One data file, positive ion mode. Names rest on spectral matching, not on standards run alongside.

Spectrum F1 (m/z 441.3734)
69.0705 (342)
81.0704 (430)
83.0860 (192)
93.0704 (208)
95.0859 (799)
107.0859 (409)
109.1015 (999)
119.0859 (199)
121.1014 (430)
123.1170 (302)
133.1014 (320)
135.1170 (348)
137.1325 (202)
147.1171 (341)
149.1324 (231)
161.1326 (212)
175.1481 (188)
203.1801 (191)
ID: Neutral formula C30H52O4 ([M+H-2H2O]+); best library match Protopanaxatriol, SMILES CC(C)=CCCC(C)(O)C1CCC2(C)C1C(O)CC1C3(C)CCC(O)C(C)(C)C3C(O)CC12C. It comes off at 470 s.
Peak assignments: m/z 175.1481 C13H19+ | m/z 161.1326 C12H17+ | m/z 149.1324 C11H17+ | m/z 147.1171 C11H15+ | m/z 123.1170 C9H15+ | m/z 119.0859 C9H11+ | m/z 109.1015 C8H13+ | m/z 107.0859 C8H11+ | m/z 95.0859 C7H11+ | m/z 93.0704 C7H9+ | m/z 83.0860 C6H11+ | m/z 81.0704 C6H9+ | m/z 69.0705 C5H9+

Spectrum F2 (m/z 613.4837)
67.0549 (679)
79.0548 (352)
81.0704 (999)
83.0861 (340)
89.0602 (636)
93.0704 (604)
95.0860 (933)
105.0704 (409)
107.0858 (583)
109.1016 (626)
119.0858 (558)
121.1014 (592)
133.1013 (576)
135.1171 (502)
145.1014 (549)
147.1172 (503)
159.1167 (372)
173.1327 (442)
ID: Lipid DG 36:6 (C39H64O5, [M+H]+), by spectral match. Only the total of carbons and double bonds is known. It comes off at 507 s.
Peak assignments: m/z 173.1327 C13H17+ | m/z 159.1167 C12H15+ | m/z 147.1172 C11H15+ | m/z 145.1014 C11H13+ | m/z 119.0858 C9H11+ | m/z 109.1016 C8H13+ | m/z 107.0858 C8H11+ | m/z 105.0704 C8H9+ | m/z 95.0860 C7H11+ | m/z 93.0704 C7H9+ | m/z 83.0861 C6H11+ | m/z 81.0704 C6H9+ | m/z 79.0548 C6H7+ | m/z 67.0549 C5H7+

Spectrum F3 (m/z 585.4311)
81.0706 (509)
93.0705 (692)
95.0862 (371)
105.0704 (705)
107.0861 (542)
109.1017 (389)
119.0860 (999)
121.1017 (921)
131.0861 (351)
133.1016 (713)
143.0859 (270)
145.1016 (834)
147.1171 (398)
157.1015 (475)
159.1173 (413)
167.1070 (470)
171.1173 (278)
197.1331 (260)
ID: Tentative: Antheraxanthin (C40H56O3, [M+H]+), CC(C=CC=C(C)C=CC1=C(C)CC(O)CC1(C)C)=CC=CC=C(C)C=CC=C(C)C=CC12OC1(C)CC(O)CC2(C)C, or a close isomer. It comes off at 482 s.
Peak assignments: m/z 197.1331 C15H17+ | m/z 171.1173 C13H15+ | m/z 159.1173 C12H15+ | m/z 157.1015 C12H13+ | m/z 147.1171 C11H15+ | m/z 145.1016 C11H13+ | m/z 143.0859 C11H11+ | m/z 131.0861 C10H11+ | m/z 119.0860 C9H11+ | m/z 109.1017 C8H13+ | m/z 107.0861 C8H11+ | m/z 105.0704 C8H9+ | m/z 95.0862 C7H11+ | m/z 93.0705 C7H9+

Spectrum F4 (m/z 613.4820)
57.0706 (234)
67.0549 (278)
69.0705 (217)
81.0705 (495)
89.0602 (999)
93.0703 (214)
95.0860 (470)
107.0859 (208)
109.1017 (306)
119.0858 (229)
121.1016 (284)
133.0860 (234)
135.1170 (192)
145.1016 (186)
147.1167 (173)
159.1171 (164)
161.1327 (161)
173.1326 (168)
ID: C39H64O5, seen as [M+H]+: DG 36:6. It comes off at 524 s.
Peak assignments: m/z 173.1326 C13H17+ | m/z 161.1327 C12H17+ | m/z 159.1171 C12H15+ | m/z 147.1167 C11H15+ | m/z 145.1016 C11H13+ | m/z 119.0858 C9H11+ | m/z 109.1017 C8H13+ | m/z 107.0859 C8H11+ | m/z 95.0860 C7H11+ | m/z 93.0703 C7H9+ | m/z 81.0705 C6H9+ | m/z 69.0705 C5H9+ | m/z 67.0549 C5H7+ | m/z 57.0706 C4H9+

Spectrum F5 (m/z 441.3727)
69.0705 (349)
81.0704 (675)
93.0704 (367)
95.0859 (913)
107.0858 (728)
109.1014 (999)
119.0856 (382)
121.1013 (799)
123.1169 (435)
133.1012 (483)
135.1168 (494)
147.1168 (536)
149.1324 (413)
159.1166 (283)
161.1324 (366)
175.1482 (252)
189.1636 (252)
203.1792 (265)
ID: Protopanaxatriol, C30H52O4, [M+H-2H2O]+, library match (level 2). SMILES CC(C)=CCCC(C)(O)C1CCC2(C)C1C(O)CC1C3(C)CCC(O)C(C)(C)C3C(O)CC12C. It comes off at 477 s.
Peak assignments: m/z 189.1636 C14H21+ | m/z 175.1482 C13H19+ | m/z 161.1324 C12H17+ | m/z 159.1166 C12H15+ | m/z 149.1324 C11H17+ | m/z 147.1168 C11H15+ | m/z 123.1169 C9H15+ | m/z 119.0856 C9H11+ | m/z 109.1014 C8H13+ | m/z 107.0858 C8H11+ | m/z 95.0859 C7H11+ | m/z 93.0704 C7H9+ | m/z 81.0704 C6H9+ | m/z 69.0705 C5H9+

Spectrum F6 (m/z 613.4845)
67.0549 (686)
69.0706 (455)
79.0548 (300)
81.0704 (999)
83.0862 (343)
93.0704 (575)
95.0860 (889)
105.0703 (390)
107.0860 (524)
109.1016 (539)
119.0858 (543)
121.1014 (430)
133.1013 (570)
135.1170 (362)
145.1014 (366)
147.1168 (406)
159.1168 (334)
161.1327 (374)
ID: Lipid DG 36:6 (C39H64O5, [M+H]+), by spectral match. It comes off at 468 s.
Peak assignments: m/z 161.1327 C12H17+ | m/z 159.1168 C12H15+ | m/z 147.1168 C11H15+ | m/z 145.1014 C11H13+ | m/z 119.0858 C9H11+ | m/z 109.1016 C8H13+ | m/z 107.0860 C8H11+ | m/z 105.0703 C8H9+ | m/z 95.0860 C7H11+ | m/z 93.0704 C7H9+ | m/z 83.0862 C6H11+ | m/z 81.0704 C6H9+ | m/z 79.0548 C6H7+ | m/z 69.0706 C5H9+ | m/z 67.0549 C5H7+

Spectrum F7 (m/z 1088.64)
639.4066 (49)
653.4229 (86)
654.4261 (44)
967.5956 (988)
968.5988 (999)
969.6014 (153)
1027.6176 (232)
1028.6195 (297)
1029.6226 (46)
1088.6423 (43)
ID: Not annotated. It comes off at 475 s.

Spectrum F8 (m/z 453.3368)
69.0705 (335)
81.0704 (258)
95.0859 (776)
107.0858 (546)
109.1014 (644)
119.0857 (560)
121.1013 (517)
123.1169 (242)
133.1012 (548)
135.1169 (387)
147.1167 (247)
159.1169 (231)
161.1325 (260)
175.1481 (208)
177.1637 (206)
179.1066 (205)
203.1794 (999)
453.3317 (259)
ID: Unassigned. It comes off at 464 s.

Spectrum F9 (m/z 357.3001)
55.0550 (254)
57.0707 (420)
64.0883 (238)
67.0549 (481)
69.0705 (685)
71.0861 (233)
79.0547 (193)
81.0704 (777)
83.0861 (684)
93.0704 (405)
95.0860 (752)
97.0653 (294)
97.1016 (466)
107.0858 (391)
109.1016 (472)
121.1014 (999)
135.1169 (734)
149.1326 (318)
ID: [M+H]+ of MG 18:1, C21H40O4; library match, given at the level the spectrum supports. Double-bond position and branching are not determined. It comes off at 449 s.
Peak assignments: m/z 149.1326 C11H17+ | m/z 109.1016 C8H13+ | m/z 107.0858 C8H11+ | m/z 97.1016 C7H13+ | m/z 97.0653 C6H9O+ | m/z 95.0860 C7H11+ | m/z 93.0704 C7H9+ | m/z 83.0861 C6H11+ | m/z 81.0704 C6H9+ | m/z 79.0547 C6H7+ | m/z 71.0861 C5H11+ | m/z 69.0705 C5H9+ | m/z 67.0549 C5H7+ | m/z 57.0707 C4H9+ | m/z 55.0550 C4H7+

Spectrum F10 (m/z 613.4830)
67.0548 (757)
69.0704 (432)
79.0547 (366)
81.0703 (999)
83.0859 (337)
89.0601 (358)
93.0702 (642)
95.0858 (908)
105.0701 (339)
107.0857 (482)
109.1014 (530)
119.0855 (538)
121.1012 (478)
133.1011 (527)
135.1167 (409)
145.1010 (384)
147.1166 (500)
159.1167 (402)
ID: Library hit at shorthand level: DG 36:6 | C39H64O5 | [M+H]+. It comes off at 472 s.
Peak assignments: m/z 159.1167 C12H15+ | m/z 147.1166 C11H15+ | m/z 145.1010 C11H13+ | m/z 119.0855 C9H11+ | m/z 109.1014 C8H13+ | m/z 107.0857 C8H11+ | m/z 105.0701 C8H9+ | m/z 95.0858 C7H11+ | m/z 93.0702 C7H9+ | m/z 83.0859 C6H11+ | m/z 81.0703 C6H9+ | m/z 79.0547 C6H7+ | m/z 69.0704 C5H9+ | m/z 67.0548 C5H7+

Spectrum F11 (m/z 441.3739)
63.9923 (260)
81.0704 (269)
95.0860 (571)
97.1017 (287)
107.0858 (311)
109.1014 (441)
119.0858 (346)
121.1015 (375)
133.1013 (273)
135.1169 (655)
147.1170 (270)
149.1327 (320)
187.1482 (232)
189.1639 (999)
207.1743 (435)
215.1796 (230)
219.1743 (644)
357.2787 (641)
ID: Tentative: 22-Hydoxy-2-hopen-1-one (C30H48O2, [M+H]+), CC(C)(O)C1CCC2(C)C1CCC1(C)C2CCC2C3(C)C(=O)C=CC(C)(C)C3CCC21C, or a close isomer. The isomer 11-oxo-alpha-amyrin (CC1CCC2(C)CCC3(C)C(=CC(=O)C4C5(C)CCC(O)C(C)(C)C5CCC43C)C2C1C) fits about as well. It comes off at 508 s.
Peak assignments: m/z 219.1743 C15H23O+ | m/z 215.1796 C16H23+ | m/z 189.1639 C14H21+ | m/z 187.1482 C14H19+ | m/z 149.1327 C11H17+ | m/z 147.1170 C11H15+ | m/z 119.0858 C9H11+ | m/z 109.1014 C8H13+ | m/z 107.0858 C8H11+ | m/z 95.0860 C7H11+ | m/z 81.0704 C6H9+

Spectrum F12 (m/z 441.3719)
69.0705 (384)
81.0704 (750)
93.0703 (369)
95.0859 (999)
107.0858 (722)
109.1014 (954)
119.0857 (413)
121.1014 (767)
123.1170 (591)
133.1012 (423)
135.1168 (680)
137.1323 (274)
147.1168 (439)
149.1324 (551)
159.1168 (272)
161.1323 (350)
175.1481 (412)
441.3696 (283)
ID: Neutral formula C30H52O4 ([M+H-2H2O]+); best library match Protopanaxatriol, SMILES CC(C)=CCCC(C)(O)C1CCC2(C)C1C(O)CC1C3(C)CCC(O)C(C)(C)C3C(O)CC12C. It comes off at 480 s.
Peak assignments: m/z 441.3696 C30H49O2+ precursor | m/z 175.1481 C13H19+ | m/z 161.1323 C12H17+ | m/z 159.1168 C12H15+ | m/z 149.1324 C11H17+ | m/z 147.1168 C11H15+ | m/z 137.1323 C10H17+ | m/z 123.1170 C9H15+ | m/z 119.0857 C9H11+ | m/z 109.1014 C8H13+ | m/z 107.0858 C8H11+ | m/z 95.0859 C7H11+ | m/z 93.0703 C7H9+ | m/z 81.0704 C6H9+ | m/z 69.0705 C5H9+

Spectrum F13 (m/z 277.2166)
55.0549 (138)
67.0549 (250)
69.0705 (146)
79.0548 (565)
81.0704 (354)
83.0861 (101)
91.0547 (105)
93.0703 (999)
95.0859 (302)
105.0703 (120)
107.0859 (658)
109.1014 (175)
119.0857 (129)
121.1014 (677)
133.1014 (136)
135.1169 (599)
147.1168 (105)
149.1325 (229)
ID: FA 18:3;O, C18H30O3, [M+H-H2O]+ (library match). It comes off at 438 s.
Peak assignments: m/z 149.1325 C11H17+ | m/z 147.1168 C11H15+ | m/z 119.0857 C9H11+ | m/z 109.1014 C8H13+ | m/z 107.0859 C8H11+ | m/z 105.0703 C8H9+ | m/z 95.0859 C7H11+ | m/z 93.0703 C7H9+ | m/z 91.0547 C7H7+ | m/z 83.0861 C6H11+ | m/z 81.0704 C6H9+ | m/z 79.0548 C6H7+ | m/z 69.0705 C5H9+ | m/z 67.0549 C5H7+ | m/z 55.0549 C4H7+

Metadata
Sample origin: Euphorbiaceae
Acquired on: Q-Exactive Plus
Preparation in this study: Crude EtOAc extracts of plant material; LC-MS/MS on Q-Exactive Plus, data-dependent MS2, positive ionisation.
Material: plant crude extract
Method: Q-Exactive Plus, ddMS2, positive mode
Setting: New Caledonia
Extract: ethyl acetate
Data set: New Caledonian Euphorbiaceae part2
